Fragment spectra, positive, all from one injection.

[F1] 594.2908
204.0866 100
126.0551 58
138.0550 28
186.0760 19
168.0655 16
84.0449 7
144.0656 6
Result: Assigned ions: 204.0866 C8H14NO5+, 186.0760 C8H12NO4+, 138.0550 C7H8NO2+, 126.0551 C6H8NO2+. The ion is C30H44NO11+. Confidence 0.96. Retention 4.6 min.

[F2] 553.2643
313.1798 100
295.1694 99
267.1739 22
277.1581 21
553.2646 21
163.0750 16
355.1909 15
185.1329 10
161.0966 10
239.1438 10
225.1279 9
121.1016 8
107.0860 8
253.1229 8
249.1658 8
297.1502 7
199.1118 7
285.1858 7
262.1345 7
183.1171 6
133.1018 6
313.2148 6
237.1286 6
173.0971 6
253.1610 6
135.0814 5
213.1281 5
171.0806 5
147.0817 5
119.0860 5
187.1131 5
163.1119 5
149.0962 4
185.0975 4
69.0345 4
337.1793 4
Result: Peaks explained: 313.1798 C20H25O3+, 295.1694 C20H23O2+. C28H41O11+; most likely C28H40O11 as [M+H]+. No structure assigned. Likely class: Prenol lipids. Confidence 0.95. Retention 4.6 min.
Ranked candidates for C28H40O11 [M+H]+: 0.15 C=C1C(O)CC(OC(C)=O)C2(C)C(OC(C)=O)C(OC(C)=O)C3=C(C)C(O)CC3(C(C)(C)O)C(OC(C)=O)C12; 0.85 something else

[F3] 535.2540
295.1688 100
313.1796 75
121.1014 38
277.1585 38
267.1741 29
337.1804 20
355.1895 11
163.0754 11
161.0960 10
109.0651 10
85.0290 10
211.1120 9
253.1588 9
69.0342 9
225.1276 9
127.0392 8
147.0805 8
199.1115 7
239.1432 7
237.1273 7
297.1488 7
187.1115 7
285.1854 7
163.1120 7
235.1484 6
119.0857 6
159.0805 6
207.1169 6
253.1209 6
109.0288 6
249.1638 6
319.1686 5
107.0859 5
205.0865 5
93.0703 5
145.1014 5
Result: Main product ions: 313.1796 C20H25O3+, 295.1688 C20H23O2+. The ion is C28H39O10+. Confidence 1.00. Retention 4.7 min.

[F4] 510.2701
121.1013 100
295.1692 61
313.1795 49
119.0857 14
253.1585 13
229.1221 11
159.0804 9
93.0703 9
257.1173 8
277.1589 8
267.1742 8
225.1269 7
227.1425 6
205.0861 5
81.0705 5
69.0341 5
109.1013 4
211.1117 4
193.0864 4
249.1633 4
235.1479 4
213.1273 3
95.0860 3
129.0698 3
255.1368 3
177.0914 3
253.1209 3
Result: Peaks explained: 313.1795 C20H25O3+, 121.1013 C9H13+, 119.0857 C9H11+. C26H40NO9+; most likely C26H36O9 as [M+NH4]+. No structure assigned. Confidence 0.97. Retention 4.7 min.

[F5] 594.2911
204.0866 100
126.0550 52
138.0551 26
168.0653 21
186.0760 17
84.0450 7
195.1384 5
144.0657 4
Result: Main product ions: 204.0866 C8H14NO5+, 126.0550 C6H8NO2+. The ion is C30H44NO11+. Confidence 0.96. Retention 4.7 min.

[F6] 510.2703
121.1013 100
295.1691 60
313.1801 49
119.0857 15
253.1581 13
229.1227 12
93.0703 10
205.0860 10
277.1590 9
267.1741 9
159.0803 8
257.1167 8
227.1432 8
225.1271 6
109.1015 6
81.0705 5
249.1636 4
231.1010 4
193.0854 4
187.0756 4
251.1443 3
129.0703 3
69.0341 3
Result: Peaks explained: 313.1801 C20H25O3+, 253.1581 C18H21O+, 121.1013 C9H13+, 119.0857 C9H11+. C26H40NO9+; most likely C26H36O9 as [M+NH4]+. No structure assigned. Confidence 0.98. Retention 4.7 min.

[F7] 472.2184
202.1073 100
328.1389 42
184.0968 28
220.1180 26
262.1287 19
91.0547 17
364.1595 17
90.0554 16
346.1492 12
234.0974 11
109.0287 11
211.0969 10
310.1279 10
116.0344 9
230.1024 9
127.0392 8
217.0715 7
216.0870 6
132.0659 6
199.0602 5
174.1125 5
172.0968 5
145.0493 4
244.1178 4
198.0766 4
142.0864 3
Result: Peaks explained: 328.1389 C15H22NO7+, 202.1073 C9H16NO4+. The ion is C22H34NO10+. Confidence 0.99. Retention 4.7 min.

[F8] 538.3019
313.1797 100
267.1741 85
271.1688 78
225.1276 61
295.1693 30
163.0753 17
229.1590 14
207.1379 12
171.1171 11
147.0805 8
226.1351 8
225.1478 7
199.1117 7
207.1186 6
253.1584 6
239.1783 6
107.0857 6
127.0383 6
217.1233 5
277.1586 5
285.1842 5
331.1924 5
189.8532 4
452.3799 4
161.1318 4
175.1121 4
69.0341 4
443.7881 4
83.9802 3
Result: Fragments: 313.1797 C20H25O3+, 271.1688 C18H23O2+, 267.1741 C19H23O+, 225.1276 C16H17O+. C28H44NO9+; most likely C28H40O9 as [M+NH4]+. No structure assigned. Confidence 0.97. Retention 4.7 min.

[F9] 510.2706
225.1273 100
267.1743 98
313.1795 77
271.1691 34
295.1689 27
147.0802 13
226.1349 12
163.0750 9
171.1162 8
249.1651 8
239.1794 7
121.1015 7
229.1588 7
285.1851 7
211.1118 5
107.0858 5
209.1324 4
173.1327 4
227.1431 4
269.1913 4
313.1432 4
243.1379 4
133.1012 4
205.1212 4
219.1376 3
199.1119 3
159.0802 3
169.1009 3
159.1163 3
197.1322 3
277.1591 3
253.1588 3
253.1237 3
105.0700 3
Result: Assigned ions: 313.1795 C20H25O3+, 271.1691 C18H23O2+, 267.1743 C19H23O+, 225.1273 C16H17O+, 163.0750 C10H11O2+, 147.0802 C10H11O+. C26H40NO9+; most likely C26H36O9 as [M+NH4]+. No structure assigned. Confidence 0.97. Retention 4.7 min.

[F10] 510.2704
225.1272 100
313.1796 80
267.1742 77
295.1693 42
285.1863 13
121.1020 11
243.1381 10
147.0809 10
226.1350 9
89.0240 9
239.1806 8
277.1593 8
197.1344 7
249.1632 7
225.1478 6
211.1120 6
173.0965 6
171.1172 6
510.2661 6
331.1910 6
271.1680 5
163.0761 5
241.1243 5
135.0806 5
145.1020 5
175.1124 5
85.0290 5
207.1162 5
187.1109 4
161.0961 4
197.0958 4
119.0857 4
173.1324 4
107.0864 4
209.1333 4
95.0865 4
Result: Peaks explained: 313.1796 C20H25O3+, 225.1272 C16H17O+. C26H40NO9+; most likely C26H36O9 as [M+NH4]+. No structure assigned. Confidence 0.97. Retention 4.7 min.

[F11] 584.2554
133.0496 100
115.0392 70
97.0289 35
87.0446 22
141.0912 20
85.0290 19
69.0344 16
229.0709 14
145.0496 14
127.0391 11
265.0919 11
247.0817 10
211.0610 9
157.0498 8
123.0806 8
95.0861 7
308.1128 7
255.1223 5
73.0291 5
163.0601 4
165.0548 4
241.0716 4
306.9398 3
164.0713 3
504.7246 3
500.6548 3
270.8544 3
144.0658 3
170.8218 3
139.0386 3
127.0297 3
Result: Peaks explained: 133.0496 C5H9O4+, 115.0392 C5H7O3+, 97.0289 C5H5O2+. C24H42NO15+; most likely C24H38O15 as [M+NH4]+. No structure assigned. Confidence 0.98. Retention 4.7 min.

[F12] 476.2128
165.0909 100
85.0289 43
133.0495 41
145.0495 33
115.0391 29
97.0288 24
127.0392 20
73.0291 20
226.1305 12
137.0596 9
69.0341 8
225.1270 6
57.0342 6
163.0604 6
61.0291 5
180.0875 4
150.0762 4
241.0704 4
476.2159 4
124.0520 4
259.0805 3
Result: Assigned ions: 165.0909 C10H13O2+, 85.0289 C4H5O2+. C21H34NO11+; most likely C21H30O11 as [M+NH4]+. No structure assigned. Likely class: Organooxygen compounds. Confidence 0.98. Retention 4.8 min.
Ranked candidates for C21H30O11 [M+NH4]+: 0.44 Gein, C=CCc1ccc(OC2OC(COC3OCC(O)C(O)C3O)C(O)C(O)C2O)c(OC)c1; 0.56 something else

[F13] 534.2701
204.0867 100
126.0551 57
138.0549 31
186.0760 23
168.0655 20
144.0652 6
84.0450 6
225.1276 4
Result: Assigned ions: 204.0867 C8H14NO5+, 186.0760 C8H12NO4+, 138.0549 C7H8NO2+, 126.0551 C6H8NO2+. The ion is C28H40NO9+. Likely class: Organooxygen compounds. Confidence 0.96. Retention 4.8 min.

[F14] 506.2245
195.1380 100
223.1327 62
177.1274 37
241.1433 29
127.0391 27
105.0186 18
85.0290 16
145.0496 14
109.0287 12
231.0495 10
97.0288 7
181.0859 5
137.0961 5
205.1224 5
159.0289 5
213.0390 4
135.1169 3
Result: Peaks explained: 241.1433 C13H21O4+, 223.1327 C13H19O3+, 195.1380 C12H19O2+, 177.1274 C12H17O+. C22H36NO12+; most likely C22H32O12 as [M+NH4]+. No structure assigned. Confidence 0.99. Retention 4.8 min.

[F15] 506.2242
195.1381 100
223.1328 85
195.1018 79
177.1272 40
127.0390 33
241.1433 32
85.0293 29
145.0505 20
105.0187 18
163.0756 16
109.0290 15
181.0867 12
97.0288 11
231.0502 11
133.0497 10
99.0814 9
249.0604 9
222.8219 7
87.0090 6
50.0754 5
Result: Fragment formulas: 223.1328 C13H19O3+, 195.1381 C12H19O2+. C22H36NO12+; most likely C22H32O12 as [M+NH4]+. No structure assigned. Confidence 0.96. Retention 4.9 min.

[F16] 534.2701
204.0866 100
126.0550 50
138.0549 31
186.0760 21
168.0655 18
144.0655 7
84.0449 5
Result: Fragments: 204.0866 C8H14NO5+, 126.0550 C6H8NO2+. The ion is C28H40NO9+. Likely class: Organooxygen compounds. Confidence 0.96. Retention 4.9 min.

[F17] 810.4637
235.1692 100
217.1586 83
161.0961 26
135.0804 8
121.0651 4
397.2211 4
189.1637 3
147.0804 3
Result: No annotation. Retention 4.9 min.

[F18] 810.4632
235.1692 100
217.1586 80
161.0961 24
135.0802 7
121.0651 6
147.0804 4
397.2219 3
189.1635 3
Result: No confident match or formula. Retention 4.9 min.

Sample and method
Species: Euphorbia tirucalli
Mass spectrometer: Orbitrap Fusion
Sample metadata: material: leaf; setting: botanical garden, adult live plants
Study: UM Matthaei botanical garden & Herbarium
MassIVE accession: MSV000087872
